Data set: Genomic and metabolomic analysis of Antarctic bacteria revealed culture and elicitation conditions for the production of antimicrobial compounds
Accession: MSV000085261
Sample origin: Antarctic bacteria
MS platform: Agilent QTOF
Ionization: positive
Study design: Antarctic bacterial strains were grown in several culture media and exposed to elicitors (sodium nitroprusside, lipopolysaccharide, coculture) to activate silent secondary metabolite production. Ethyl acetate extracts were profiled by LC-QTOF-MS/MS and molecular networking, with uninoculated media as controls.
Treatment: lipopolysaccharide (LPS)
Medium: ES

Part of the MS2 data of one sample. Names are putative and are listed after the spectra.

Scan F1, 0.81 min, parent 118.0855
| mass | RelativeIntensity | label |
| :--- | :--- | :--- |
| 58.0654 | 100 | C3H8N+ loss of C2H4O2 |
| 59.0695 | 20 |  |
| 56.9344 | 18 |  |
| 67.0275 | 11 |  |
| 60.9818 | 10 |  |
| 55.9336 | 8 |  |
Scan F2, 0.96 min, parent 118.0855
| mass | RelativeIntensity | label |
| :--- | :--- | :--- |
| 58.0644 | 100 | C3H8N+ loss of C2H4O2 |
| 51.0222 | 40 | C4H3+ loss of CH9NO2 |
| 53.9372 | 17 |  |
| 55.9310 | 16 |  |
Scan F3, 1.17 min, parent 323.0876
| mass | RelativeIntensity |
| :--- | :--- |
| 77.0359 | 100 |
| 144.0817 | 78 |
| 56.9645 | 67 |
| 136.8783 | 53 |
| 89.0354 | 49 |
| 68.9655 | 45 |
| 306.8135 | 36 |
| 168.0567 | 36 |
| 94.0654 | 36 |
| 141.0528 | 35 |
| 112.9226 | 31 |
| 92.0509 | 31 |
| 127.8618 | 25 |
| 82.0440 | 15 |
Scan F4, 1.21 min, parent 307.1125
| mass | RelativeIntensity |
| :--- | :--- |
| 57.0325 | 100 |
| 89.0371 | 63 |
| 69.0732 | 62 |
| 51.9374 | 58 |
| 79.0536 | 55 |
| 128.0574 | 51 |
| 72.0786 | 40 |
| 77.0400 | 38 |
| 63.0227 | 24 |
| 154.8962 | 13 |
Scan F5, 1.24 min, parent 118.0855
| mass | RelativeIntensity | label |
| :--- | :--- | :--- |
| 58.0641 | 100 | C3H8N+ loss of C2H4O2 |
| 55.9339 | 25 |  |
| 65.0389 | 16 | C5H5+ loss of 2 H2O + NH3 |
| 51.0197 | 12 |  |
| 60.9872 | 9 |  |
Scan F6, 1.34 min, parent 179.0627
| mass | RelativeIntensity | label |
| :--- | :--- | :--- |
| 68.9781 | 100 | C3HS+ |
| 96.0029 | 41 |  |
| 108.0022 | 33 |  |
| 65.0386 | 30 | C5H5+ |
| 51.0223 | 27 | C4H3+ |
| 77.0392 | 26 | C6H5+ |
| 122.0048 | 23 | C6H4NS+ loss of C3H7N |
| 52.0196 | 21 | C3H2N+ |
| 115.0484 | 20 |  |
| 69.9877 | 19 |  |
| 109.0071 | 17 |  |
| 63.0216 | 16 | C5H3+ |
| 55.0626 | 16 |  |
| 94.9991 | 12 |  |
Scan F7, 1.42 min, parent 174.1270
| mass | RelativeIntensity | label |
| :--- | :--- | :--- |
| 91.0536 | 100 | C7H7+ loss of C5H9N |
| 51.0232 | 91 | C4H3+ |
| 77.0382 | 80 | C6H5+ loss of C6H11N |
| 65.0377 | 58 | C5H5+ |
| 63.0229 | 50 | C5H3+ |
| 115.0549 | 49 | C9H7+ loss of C3H9N |
| 89.0395 | 39 | C7H5+ loss of C5H11N |
| 117.0651 | 27 |  |
| 90.0421 | 25 |  |
| 51.9374 | 23 |  |
| 116.0578 | 16 |  |
| 103.0532 | 15 | C8H7+ loss of C4H9N |
| 143.0707 | 13 |  |
| 140.0444 | 12 |  |
Scan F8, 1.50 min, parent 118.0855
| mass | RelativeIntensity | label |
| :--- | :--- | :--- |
| 58.0636 | 100 | C3H8N+ loss of C2H4O2 |
| 52.0248 | 26 |  |
| 89.0354 | 25 |  |
| 55.9347 | 16 |  |
| 79.0407 | 15 |  |
| 90.0447 | 11 |  |
| 51.0231 | 10 | C4H3+ loss of CH9NO2 |
| 65.0439 | 4 |  |
Scan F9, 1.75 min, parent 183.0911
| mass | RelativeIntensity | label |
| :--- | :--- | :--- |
| 89.0376 | 100 | C7H5+ loss of C5H6N2 |
| 77.0372 | 96 | C6H5+ |
| 51.0228 | 83 | C4H3+ |
| 63.0228 | 81 | C5H3+ |
| 128.0475 | 73 | C9H6N+ loss of C3H5N |
| 127.0526 | 41 | C10H7+ loss of C2H4N2 |
| 65.0357 | 38 |  |
| 139.0531 | 32 | C11H7+ loss of CH4N2 |
| 87.0223 | 28 |  |
| 113.0380 | 27 | C9H5+ loss of C3H6N2 |
| 140.0514 | 26 |  |
| 137.0377 | 25 |  |
| 114.0397 | 25 |  |
| 75.0231 | 23 |  |
Scan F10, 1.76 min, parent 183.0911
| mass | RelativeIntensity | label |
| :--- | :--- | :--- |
| 63.0218 | 100 | C5H3+ |
| 77.0378 | 93 | C6H5+ |
| 113.0346 | 86 |  |
| 51.0224 | 68 | C4H3+ |
| 89.0381 | 65 | C7H5+ loss of C5H6N2 |
| 75.0213 | 46 |  |
| 102.0444 | 43 |  |
| 140.0496 | 41 | C10H6N+ loss of C2H5N |
| 126.0458 | 38 |  |
| 65.0376 | 31 | C5H5+ |
| 139.0518 | 28 |  |
| 127.0535 | 25 | C10H7+ loss of C2H4N2 |
| 103.0541 | 23 | C8H7+ loss of C4H4N2 |
| 80.0498 | 21 | C5H6N+ |
Scan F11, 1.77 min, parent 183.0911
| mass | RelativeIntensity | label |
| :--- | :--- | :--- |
| 63.0217 | 100 | C5H3+ |
| 51.0230 | 92 | C4H3+ |
| 89.0389 | 83 | C7H5+ loss of C5H6N2 |
| 77.0411 | 69 |  |
| 127.0538 | 58 | C10H7+ loss of C2H4N2 |
| 65.0368 | 56 | C5H5+ |
| 140.0497 | 45 | C10H6N+ loss of C2H5N |
| 113.0376 | 44 | C9H5+ loss of C3H6N2 |
| 139.0526 | 38 | C11H7+ loss of CH4N2 |
| 50.0147 | 35 |  |
| 78.0444 | 34 |  |
| 115.0514 | 30 |  |
| 75.0224 | 29 |  |
| 101.0360 | 28 |  |
Scan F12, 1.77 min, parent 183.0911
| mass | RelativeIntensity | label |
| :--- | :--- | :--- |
| 51.0219 | 100 | C4H3+ |
| 77.0367 | 82 | C6H5+ |
| 63.0225 | 71 | C5H3+ |
| 113.0379 | 63 | C9H5+ loss of C3H6N2 |
| 139.0515 | 55 |  |
| 89.0356 | 41 |  |
| 140.0458 | 37 |  |
| 65.0387 | 32 | C5H5+ |
| 52.0300 | 32 |  |
| 127.0543 | 31 | C10H7+ loss of C2H4N2 |
| 87.0236 | 28 |  |
| 128.0509 | 28 |  |
| 88.0318 | 26 |  |
| 64.0306 | 25 |  |

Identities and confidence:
F1 (118.0855): The ion is C5H12NO2+.
F2 (118.0855): The ion is C5H12NO2+.
F3 (323.0876): Not annotated.
F4 (307.1125): No confident match or formula.
F5 (118.0855): The ion is C5H12NO2+.
F6 (179.0627): Likely formula C9H10N2S ([M+H]+, ion C9H11N2S+).
F7 (174.1270): The ion is C12H16N+.
F8 (118.0855): The ion is C5H12NO2+.
F9 (183.0911): Likely formula C12H10N2 ([M+H]+, ion C12H11N2+).
Structure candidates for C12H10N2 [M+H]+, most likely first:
- 5,10-dihydrophenazine, c1ccc2c(c1)Nc1ccccc1N2 (0.07)
- 9H-carbazol-3-amine, Nc1ccc2[nH]c3ccccc3c2c1 (0.05)
- none of these (0.88)
F10 (183.0911): Likely formula C12H10N2 ([M+H]+, ion C12H11N2+).
Structure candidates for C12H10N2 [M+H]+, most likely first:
- 5,10-dihydrophenazine, c1ccc2c(c1)Nc1ccccc1N2 (0.07)
- 9H-carbazol-3-amine, Nc1ccc2[nH]c3ccccc3c2c1 (0.05)
- none of these (0.88)
F11 (183.0911): Likely formula C12H10N2 ([M+H]+, ion C12H11N2+).
Structure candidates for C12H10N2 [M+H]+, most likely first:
- 5,10-dihydrophenazine, c1ccc2c(c1)Nc1ccccc1N2 (0.07)
- 9H-carbazol-3-amine, Nc1ccc2[nH]c3ccccc3c2c1 (0.05)
- none of these (0.88)
F12 (183.0911): Likely formula C12H10N2 ([M+H]+, ion C12H11N2+).
Structure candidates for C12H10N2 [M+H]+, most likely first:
- 5,10-dihydrophenazine, c1ccc2c(c1)Nc1ccccc1N2 (0.07)
- 9H-carbazol-3-amine, Nc1ccc2[nH]c3ccccc3c2c1 (0.05)
- none of these (0.88)
